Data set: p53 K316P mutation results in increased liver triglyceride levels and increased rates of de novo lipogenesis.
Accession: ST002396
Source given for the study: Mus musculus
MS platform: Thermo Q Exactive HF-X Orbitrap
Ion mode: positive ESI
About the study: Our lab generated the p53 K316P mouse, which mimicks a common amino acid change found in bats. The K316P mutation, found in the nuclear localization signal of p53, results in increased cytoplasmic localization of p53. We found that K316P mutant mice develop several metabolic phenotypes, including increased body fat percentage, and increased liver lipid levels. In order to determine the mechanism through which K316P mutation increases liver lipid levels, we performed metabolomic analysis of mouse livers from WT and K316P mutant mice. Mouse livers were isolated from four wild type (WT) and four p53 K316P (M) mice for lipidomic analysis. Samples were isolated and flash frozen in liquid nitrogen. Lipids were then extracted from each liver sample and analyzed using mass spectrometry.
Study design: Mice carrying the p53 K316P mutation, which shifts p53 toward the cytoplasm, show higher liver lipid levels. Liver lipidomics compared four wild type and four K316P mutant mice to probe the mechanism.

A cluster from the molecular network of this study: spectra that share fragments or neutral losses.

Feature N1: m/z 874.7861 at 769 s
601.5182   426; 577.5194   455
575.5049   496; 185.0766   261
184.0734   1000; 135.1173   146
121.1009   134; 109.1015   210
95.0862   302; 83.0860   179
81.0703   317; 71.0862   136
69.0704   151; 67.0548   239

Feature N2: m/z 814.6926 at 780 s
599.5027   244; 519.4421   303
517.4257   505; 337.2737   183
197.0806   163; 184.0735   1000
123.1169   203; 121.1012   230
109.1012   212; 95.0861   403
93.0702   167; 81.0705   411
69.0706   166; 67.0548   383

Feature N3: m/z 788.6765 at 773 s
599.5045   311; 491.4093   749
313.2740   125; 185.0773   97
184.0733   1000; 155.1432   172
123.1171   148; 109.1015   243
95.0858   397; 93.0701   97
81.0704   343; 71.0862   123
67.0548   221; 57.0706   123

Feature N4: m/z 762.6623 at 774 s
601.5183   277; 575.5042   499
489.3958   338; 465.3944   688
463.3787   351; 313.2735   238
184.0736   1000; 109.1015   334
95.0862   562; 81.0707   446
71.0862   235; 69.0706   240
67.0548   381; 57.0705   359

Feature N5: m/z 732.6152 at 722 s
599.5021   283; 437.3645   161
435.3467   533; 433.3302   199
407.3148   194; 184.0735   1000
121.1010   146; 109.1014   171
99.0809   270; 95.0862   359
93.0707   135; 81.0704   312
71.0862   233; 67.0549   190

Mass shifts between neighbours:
N2 = N3 +C2H2 (26.0162)
N2 = N5 +C6H10 (82.0775)
N1 = N3 +C6H14 (86.1097)
N3 = N4 +C2H2 (26.0142)

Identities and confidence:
N2: Fragment formulas: 517.4257 C33H57O4+, 81.0705 C6H9+. [M+NH4]+ of TG 48:5, C51H88O6 (rule-based lipid annotation).
N3: Level 3: TG 46:4 | C49H86O6 | [M+NH4]+. Only the total of carbons and double bonds is known.
N5: Level 3: TG 42:4 | C45H78O6 | [M+NH4]+.
N1: Assigned ions: 577.5194 C37H69O4+, 575.5049 C37H67O4+. [M+NH4]+ of TG 52:3, C55H100O6 (rule-based lipid annotation). Only the total of carbons and double bonds is known.
N4: [M+NH4]+ of TG 44:3, C47H84O6 (rule-based lipid annotation).
